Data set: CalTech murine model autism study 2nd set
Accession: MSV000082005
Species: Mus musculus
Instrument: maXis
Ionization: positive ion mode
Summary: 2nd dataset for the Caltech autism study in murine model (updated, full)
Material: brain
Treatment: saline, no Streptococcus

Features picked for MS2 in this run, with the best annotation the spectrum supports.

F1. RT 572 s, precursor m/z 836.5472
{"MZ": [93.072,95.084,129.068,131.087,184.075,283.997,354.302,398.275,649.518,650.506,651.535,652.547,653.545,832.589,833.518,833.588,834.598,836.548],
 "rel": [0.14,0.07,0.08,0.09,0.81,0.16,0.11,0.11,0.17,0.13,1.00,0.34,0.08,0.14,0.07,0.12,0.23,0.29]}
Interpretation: PS 40:6, C46H78NO10P, [M+H]+; phosphatidylserine by its class-specific fragments.

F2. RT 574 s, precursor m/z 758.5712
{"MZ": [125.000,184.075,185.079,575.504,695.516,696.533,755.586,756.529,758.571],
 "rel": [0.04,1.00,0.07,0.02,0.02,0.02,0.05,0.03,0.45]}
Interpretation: Fragments are those of a phosphatidylcholine. Mass fits PC 34:2, C42H80NO8P, as [M+H]+.

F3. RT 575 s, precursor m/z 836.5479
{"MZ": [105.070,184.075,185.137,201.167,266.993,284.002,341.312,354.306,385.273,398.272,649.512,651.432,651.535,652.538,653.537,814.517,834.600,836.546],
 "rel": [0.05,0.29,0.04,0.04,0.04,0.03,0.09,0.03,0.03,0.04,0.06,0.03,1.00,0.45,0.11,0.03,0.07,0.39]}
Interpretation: Lipid: PS 40:6 (C46H78NO10P, [M+H]+).

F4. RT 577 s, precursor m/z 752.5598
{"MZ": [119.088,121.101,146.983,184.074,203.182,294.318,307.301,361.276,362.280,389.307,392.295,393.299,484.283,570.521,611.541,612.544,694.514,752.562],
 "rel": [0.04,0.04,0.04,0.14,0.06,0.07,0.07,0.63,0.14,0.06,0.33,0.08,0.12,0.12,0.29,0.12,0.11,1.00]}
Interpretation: Composition C43H79NO7P+; not identified further. Confidence 1.00.

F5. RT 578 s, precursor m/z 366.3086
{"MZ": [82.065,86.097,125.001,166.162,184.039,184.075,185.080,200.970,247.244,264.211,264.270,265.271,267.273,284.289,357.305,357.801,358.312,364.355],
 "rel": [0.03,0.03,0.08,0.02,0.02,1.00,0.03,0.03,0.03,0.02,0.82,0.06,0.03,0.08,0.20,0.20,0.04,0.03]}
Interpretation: Unassigned.

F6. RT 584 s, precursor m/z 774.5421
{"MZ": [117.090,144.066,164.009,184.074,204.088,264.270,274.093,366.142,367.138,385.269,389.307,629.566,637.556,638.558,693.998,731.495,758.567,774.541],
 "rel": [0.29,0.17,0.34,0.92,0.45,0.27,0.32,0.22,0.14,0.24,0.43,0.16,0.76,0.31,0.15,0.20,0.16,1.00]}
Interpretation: Composition C43H78NNaO7P+; not identified further. This ion alone may not settle the call. Confidence 0.90.

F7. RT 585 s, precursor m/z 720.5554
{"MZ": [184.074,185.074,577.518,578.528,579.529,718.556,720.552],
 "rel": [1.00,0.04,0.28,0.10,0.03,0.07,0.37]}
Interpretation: Fragments are those of a phosphatidylcholine. Mass fits PC 31:0, C39H78NO8P, as [M+H]+.

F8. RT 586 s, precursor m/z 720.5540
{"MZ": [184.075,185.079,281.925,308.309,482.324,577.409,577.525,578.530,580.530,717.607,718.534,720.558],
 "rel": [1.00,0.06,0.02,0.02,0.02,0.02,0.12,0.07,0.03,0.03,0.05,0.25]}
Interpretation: Lipid: PC 31:0 (C39H78NO8P, [M+H]+).

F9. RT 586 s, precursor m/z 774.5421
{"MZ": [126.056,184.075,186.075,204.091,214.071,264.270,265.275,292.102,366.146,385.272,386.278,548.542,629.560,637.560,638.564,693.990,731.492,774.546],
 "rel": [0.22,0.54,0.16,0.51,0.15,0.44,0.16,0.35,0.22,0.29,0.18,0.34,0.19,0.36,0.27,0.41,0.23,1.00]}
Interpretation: Assigned ions: 548.542 C36H70NO2+, 385.272 C18H42O6P+, 366.146 C18H25NO5P+, 264.270 C18H34N+, 126.056 C6H8NO2+. Precursor ion composition C45H77NO7P+; no structure assigned.

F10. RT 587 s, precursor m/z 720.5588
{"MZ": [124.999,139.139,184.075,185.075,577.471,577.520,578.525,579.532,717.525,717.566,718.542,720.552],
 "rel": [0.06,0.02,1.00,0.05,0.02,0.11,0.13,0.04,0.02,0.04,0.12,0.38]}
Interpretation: Fragments are those of a phosphatidylcholine. Mass fits PC 31:0, C39H78NO8P, as [M+H]+.

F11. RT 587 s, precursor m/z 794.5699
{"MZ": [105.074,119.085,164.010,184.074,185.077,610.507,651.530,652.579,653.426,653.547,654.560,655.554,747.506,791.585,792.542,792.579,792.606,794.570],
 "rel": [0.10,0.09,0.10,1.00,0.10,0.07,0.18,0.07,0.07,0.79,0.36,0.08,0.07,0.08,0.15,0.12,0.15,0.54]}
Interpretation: Composition C45H81NO8P+; not identified further. Likely class: Glycerophospholipids. Confidence 0.99.

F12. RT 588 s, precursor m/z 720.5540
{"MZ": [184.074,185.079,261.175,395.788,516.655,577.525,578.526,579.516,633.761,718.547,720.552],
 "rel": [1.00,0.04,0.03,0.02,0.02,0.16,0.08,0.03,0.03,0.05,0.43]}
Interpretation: PC 31:0, C39H78NO8P, [M+H]+; phosphatidylcholine by its class-specific fragments.

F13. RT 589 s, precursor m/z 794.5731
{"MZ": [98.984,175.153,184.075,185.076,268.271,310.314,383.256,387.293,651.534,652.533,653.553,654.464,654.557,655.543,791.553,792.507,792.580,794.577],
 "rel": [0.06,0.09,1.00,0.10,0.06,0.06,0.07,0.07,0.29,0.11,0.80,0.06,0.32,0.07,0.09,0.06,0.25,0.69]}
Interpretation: Formula only (level 4): ion C45H81NO8P+; adduct uncertain.

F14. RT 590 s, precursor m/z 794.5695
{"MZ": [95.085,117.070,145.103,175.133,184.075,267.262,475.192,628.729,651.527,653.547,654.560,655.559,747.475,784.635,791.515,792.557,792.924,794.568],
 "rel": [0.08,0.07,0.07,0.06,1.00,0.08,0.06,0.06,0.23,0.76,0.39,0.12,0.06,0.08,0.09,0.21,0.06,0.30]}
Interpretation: Composition C45H81NO8P+; not identified further. Likely class: Glycerophospholipids. Confidence 0.99.

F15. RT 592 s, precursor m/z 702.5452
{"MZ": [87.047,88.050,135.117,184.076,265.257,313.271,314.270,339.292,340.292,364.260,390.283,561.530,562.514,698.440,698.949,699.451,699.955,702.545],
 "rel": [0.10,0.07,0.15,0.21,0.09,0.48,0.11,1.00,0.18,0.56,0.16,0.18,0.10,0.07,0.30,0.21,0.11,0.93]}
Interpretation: Assigned ions: 364.260 C18H39NO4P+, 339.292 C21H39O3+, 314.270 C18H36NO3+, 184.076 C12H10NO+, 135.117 C10H15+. Composition C39H77NO7P+; not identified further. Confidence 0.99.

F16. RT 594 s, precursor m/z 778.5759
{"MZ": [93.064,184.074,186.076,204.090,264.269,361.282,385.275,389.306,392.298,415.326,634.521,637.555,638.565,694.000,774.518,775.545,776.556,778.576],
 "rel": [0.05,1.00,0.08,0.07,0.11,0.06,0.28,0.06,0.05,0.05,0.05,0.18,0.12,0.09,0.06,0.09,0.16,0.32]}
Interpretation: Ion formula probably C45H81NO7P+. Likely class: Glycerophospholipids. Confidence 0.74.

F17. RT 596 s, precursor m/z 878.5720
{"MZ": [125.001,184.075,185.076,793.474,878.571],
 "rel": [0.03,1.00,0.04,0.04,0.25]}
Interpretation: Lipid: PC 44:12 (C52H80NO8P, [M+H]+).

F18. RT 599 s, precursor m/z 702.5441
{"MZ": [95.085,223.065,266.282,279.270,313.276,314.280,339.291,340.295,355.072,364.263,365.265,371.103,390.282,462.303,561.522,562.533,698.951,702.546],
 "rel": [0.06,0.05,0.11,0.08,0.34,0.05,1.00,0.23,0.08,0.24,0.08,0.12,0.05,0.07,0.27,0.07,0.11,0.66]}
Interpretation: Lipid PE O-34:2 (C39H76NO7P, [M+H]+); chains and positions are not fixed. Confidence 0.93.

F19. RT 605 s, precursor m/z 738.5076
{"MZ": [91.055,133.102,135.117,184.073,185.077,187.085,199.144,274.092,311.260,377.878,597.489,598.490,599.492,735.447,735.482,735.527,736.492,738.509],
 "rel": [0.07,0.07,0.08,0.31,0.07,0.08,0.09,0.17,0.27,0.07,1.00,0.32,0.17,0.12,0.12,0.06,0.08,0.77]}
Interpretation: Assigned ions: 311.260 C19H35O3+, 184.073 C5H15NO4P+, 135.117 C10H15+, 133.102 C10H13+, 91.055 C7H7+. Composition C41H73NO8P+; not identified further. Likely class: Glycerophospholipids. Confidence 0.99.

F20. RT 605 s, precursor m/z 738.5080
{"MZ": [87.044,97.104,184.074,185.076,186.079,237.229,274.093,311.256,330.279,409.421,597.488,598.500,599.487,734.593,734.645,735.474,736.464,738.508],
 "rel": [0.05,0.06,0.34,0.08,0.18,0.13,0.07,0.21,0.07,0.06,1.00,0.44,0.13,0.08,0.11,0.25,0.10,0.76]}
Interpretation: Composition C41H73NO8P+; not identified further. Likely class: Glycerophospholipids. Confidence 1.00.

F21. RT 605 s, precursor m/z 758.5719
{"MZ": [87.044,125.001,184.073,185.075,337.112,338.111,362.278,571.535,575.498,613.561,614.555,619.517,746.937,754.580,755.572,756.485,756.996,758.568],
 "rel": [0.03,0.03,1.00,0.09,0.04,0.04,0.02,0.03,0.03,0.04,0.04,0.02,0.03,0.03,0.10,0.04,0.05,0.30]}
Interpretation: Lipid: PC 34:2 (C42H80NO8P, [M+H]+).

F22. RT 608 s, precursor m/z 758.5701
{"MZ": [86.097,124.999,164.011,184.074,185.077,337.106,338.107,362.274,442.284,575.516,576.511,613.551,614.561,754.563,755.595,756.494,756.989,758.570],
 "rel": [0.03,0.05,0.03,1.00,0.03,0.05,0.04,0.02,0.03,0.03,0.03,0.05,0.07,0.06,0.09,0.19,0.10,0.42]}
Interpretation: Level 3: PC 34:2 | C42H80NO8P | [M+H]+.

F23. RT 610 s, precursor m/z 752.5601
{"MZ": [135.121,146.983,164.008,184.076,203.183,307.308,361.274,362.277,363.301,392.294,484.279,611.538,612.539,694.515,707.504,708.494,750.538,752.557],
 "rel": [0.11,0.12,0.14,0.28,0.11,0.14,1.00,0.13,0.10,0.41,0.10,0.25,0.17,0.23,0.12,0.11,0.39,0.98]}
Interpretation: Composition C43H79NO7P+; not identified further. Likely class: Glycerophospholipids. Confidence 1.00.

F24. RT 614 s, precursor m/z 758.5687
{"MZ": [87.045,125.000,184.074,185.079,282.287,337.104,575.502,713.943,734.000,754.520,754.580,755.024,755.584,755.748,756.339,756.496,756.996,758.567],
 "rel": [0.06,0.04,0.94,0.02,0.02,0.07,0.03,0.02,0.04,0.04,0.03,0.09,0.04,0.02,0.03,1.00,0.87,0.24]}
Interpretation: Assigned ions: 337.104 C13H22O8P+, 184.074 C5H15NO4P+, 87.045 C4H7O2+. Level 3: PC 34:2 | C42H80NO8P | [M+H]+.

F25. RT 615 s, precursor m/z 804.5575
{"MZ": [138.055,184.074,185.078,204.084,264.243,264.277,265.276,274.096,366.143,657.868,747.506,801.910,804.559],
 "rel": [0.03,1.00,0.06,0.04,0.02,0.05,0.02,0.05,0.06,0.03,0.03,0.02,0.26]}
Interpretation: PC 38:7, C46H78NO8P, [M+H]+; phosphatidylcholine by its class-specific fragments. Sum composition; the individual chains are not resolved.

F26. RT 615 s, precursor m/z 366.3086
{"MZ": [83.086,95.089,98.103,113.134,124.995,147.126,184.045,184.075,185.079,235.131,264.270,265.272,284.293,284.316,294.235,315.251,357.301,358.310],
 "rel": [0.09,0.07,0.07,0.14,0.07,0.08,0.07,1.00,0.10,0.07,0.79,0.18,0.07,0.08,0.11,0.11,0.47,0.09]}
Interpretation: Unknown.

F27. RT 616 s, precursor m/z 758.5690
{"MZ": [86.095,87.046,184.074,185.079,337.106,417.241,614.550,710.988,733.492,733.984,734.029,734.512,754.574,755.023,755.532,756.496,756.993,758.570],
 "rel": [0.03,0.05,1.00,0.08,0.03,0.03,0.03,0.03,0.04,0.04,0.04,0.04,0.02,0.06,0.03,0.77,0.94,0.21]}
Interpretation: [M+H]+ of PC 34:2, C42H80NO8P (rule-based lipid annotation).

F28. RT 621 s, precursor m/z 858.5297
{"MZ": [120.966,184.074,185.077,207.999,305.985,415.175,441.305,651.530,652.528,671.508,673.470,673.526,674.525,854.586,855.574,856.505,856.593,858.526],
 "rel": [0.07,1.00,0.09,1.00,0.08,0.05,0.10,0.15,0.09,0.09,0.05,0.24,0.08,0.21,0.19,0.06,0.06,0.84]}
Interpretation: Composition C46H78NNaO10P+; not identified further. Confidence 0.94.

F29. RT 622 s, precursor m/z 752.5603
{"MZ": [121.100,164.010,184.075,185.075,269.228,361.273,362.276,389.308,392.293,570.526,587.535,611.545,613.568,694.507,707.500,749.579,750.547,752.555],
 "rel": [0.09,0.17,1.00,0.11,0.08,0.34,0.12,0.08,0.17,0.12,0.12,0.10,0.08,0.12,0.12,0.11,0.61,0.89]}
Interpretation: Unknown.
